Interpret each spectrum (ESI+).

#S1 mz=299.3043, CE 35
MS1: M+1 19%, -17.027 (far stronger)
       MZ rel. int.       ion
  57.0705      22.4   C4H9+
  67.0548      16.5   C5H7+
  69.0704      63.9   C5H9+
  71.0860      34.4  C5H11+
  81.0702      33.2   C6H9+
  83.0859     100.0  C6H11+
  85.1015      18.6  C6H13+
  86.0604      14.3 C4H8NO+
  93.0700      17.9   C7H9+
  95.0858      56.9  C7H11+
  97.0651      20.9  C6H9O+
  97.1014      95.4  C7H13+
 100.0758      29.2 C5H10NO+
 107.0856      19.2  C8H11+
 109.1013      26.7  C8H13+
 111.0806      29.0 C7H11O+
 111.1170      52.7  C8H15+
 114.0913      41.6 C6H12NO+
 121.1011      41.4  C9H13+
 123.1168      21.4  C9H15+
 125.0959      27.6 C8H13O+
 125.1324      17.4  C9H17+
 128.1068      18.4 C7H14NO+
 135.1164      52.2 C10H15+
 137.1326      10.1 C10H17+
 139.1116      14.8 C9H15O+
 142.1227      12.0 C8H16NO+
 149.1321      39.9 C11H17+
 153.1274       8.8 C10H17O+
 163.1476      20.7 C12H19+
 177.1644      15.0
 191.1795      12.3
 240.2676      14.0 C16H34N+ (C2H5NO lost)
 247.2417      47.1
 265.2519      22.2
 282.2782      42.6 C18H36NO+ (NH3 lost)
Assignment: Level 3: related to FA 18:1 amide, with +H3N (+17.0265 Da). Ion formula C18H39N2O+. Suggests ammonia added, most simply the ammonium adduct of the same compound. Observed at 1.9 min.

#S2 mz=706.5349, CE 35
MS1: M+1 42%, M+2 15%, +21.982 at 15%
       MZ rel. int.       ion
  86.0967       8.6 C5H12N+
 124.9996       3.6
 184.0728     100.0 C5H15NO4P+
Assignment: Level 3: PC 30:0 | C38H76NO8P | [M+H]+. Observed at 1.9 min.

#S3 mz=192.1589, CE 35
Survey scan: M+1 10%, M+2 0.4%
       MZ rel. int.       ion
  59.0497       2.9  C3H7O+
  98.0966      22.3 C6H12N+ (C3H10O3 lost)
 114.0913       2.7 C6H12NO+ (C3H10O2 lost)
 116.1069      11.0 C6H14NO+ (C3H8O2 lost)
 138.1271       2.6 C9H16N+ (3 H2O lost)
 156.1379      23.7 C9H18NO+ (2 H2O lost)
 174.1485     100.0 C9H20NO2+ (H2O lost)
 192.1590      90.1 C9H22NO3+ precursor
Assignment: [M+H]+ of Triisopropanolamine (C9H21NO3); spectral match. CC(O)CN(CC(C)O)CC(C)O Isomers are not excluded. Observed at 2.0 min.

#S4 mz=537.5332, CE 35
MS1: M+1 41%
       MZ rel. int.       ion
  69.0704       3.5
  81.0703       2.2
  83.0860       5.0  C6H11+
  95.0858       3.1
  97.1014       5.6  C7H13+
 100.0759       2.3
 109.1013       2.1
 111.1169       3.5
 114.0915       2.5
 121.1013       2.8
 135.1166       3.7
 149.1322       2.6
 247.2417       3.6
 256.2627     100.0 C16H34NO+
 265.2519       2.1
 282.2779       3.0
Assignment: Ion formula C34H69N2O2+; adduct and structure open. Observed at 2.0 min.

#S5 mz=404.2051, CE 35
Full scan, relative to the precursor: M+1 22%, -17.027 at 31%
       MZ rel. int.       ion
  69.0340      11.1  C4H5O+
  83.0496       7.9  C5H7O+
  85.0288       6.4 C4H5O2+
  93.0702       8.8   C7H9+
  99.0442       2.2
 101.0600       3.8
 105.0700     100.0   C8H9+
 111.0442       5.9 C6H7O2+
 119.0491       5.3  C8H7O+
 121.0647      53.1  C8H9O+
 129.0544       8.7 C6H9O3+
 147.0648       5.3 C6H11O4+
 175.0151      19.7
 231.0773       7.1
 275.0670       9.2
 331.1297      52.2
 387.1923       2.2
Assignment: Likely formula C22H26O6 ([M+NH4]+, ion C22H30NO6+). Observed at 2.0 min.
Ranked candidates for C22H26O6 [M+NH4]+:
- Cc1ccc(C2OC3COC(c4ccc(C)cc4)OC3C(C(O)CO)O2)cc1 (0.47)
- Cc1ccc(C2OCC(C(O)C(O)C3COC(c4ccc(C)cc4)O3)O2)cc1 (0.09)
- Cc1ccccc1C1OC2COC(c3ccccc3C)OC2C(C(O)CO)O1 (0.04)
- Cc1ccc(C2OCC(C3OC(c4ccc(C)cc4)OC3C(O)CO)O2)cc1 (0.03)
- something else (0.37)

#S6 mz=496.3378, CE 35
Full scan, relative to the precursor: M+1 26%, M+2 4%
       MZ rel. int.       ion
  60.0813       2.1
  86.0967      10.6 C5H12N+
 104.1071      43.4 C5H14NO+
 124.9997       4.8 C2H6O4P+
 184.0729     100.0 C5H15NO4P+
 313.2723       3.6
Assignment: Fragments are those of a lysophosphatidylcholine. Mass fits LPC 16:0, C24H50NO7P, as [M+H]+. Observed at 2.1 min.

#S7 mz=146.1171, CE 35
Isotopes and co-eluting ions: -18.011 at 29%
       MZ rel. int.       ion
  69.0704      24.8 C5H9+ (C2H7NO2 lost)
  72.0813      12.5 C4H10N+ (C3H6O2 lost)
  83.0860     100.0 C6H11+ (CH5NO2 lost)
  93.0700      12.1 C7H9+ (2 H2O + NH3 lost)
 100.0670      28.8
 100.0757      17.3 C5H10NO+ (C2H6O lost)
 111.0802      75.3 C7H11O+ (H2O + NH3 lost)
 118.0647      14.9
 128.0706      17.0
 128.1071      26.2 C7H14NO+ (H2O lost)
 129.0909      21.3 C7H13O2+ (NH3 lost)
 146.1170      13.5 C7H16NO2+ precursor
Assignment: Ion formula C7H16NO2+; adduct and structure open. Observed at 2.2 min.

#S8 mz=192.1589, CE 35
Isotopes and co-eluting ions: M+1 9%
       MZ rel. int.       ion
  59.0497       3.2  C3H7O+
  98.0966      22.4 C6H12N+ (C3H10O3 lost)
 114.0912       2.3 C6H12NO+ (C3H10O2 lost)
 116.1070      14.9 C6H14NO+ (C3H8O2 lost)
 134.1171       2.6
 156.1380      22.0 C9H18NO+ (2 H2O lost)
 174.1485      97.5 C9H20NO2+ (H2O lost)
 192.1590     100.0 C9H22NO3+ precursor
Assignment: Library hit: Triisopropanolamine; C9H21NO3; [M+H]+; CC(O)CN(CC(C)O)CC(C)O. Observed at 2.3 min.

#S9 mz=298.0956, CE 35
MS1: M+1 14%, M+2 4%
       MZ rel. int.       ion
  61.0113       3.6  C2H5S+
  97.0286       2.2 C5H5O2+
 136.0615     100.0 C5H6N5+ protonated adenine
 145.0315       2.8 C6H9O2S+
 257.2662       2.5
Assignment: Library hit: 5'-methylthioadenosine; C11H15N5O3S; [M+H]+; CSCC1OC(n2cnc3c(N)ncnc32)C(O)C1O. Observed at 2.3 min.

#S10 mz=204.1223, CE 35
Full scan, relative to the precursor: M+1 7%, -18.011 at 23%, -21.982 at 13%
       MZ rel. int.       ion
  51.0706       5.9
  69.0704      15.5   C5H9+
  72.0449       9.3 C3H6NO+
  73.0651      16.3  C4H9O+
  83.0495      10.2  C5H7O+
  86.0969      20.8 C5H12N+
  90.0553     100.0 C3H8NO2+
  95.0860       6.7  C7H11+
  97.0652       8.1  C6H9O+
 115.0753      19.1 C6H11O2+ (C3H7NO2 lost)
 120.1525       6.1
 136.0617       9.2
 158.1174      13.6 C8H16NO2+ (CH2O2 lost)
 186.1125      13.2 C9H16NO3+ (H2O lost)
Assignment: Ion formula C9H18NO4+; adduct and structure open. Observed at 2.4 min.

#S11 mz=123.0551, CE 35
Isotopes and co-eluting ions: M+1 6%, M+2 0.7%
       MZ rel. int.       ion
  80.0498       6.9 C5H6N+ (HNCO lost)
  96.0446       2.4 C5H6NO+ (HCN lost)
 106.0287       0.6 C6H4NO+ (NH3 lost)
 123.0551     100.0 C6H7N2O+ precursor
Assignment: [M+H]+ of C6H6N2O: Nicotinamide, NC(=O)c1cccnc1. Observed at 2.4 min.
Ranked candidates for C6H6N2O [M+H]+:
- Nicotinamide, NC(=O)c1cccnc1 (0.91)
- something else (0.09)

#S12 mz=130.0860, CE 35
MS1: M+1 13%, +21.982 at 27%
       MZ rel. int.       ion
  67.0547      22.0 C5H7+ (CH5NO2 lost)
  70.0658      89.3 C4H8N+ (C2H4O2 lost)
  84.0449      60.3 C4H6NO+ (C2H6O lost)
  84.0809      20.0 C5H10N+ (CH2O2 lost)
 113.0596      24.5 C6H9O2+ (NH3 lost)
 123.9511      19.8
 125.9955      18.2
 130.0857     100.0 C6H12NO2+ precursor
Assignment: Likely formula C6H11NO2 ([M+H]+, ion C6H12NO2+). Observed at 2.5 min.

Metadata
Species: Mus musculus
Instrument: Thermo Q Exactive Orbitrap
Genotype: wild type dam
Material: fetal brain
Health: normal pregnancy (euglycemic)
Time: embryonic day 15
Treatment: 13C-glucose infusion of dam for 3 hours
Dataset: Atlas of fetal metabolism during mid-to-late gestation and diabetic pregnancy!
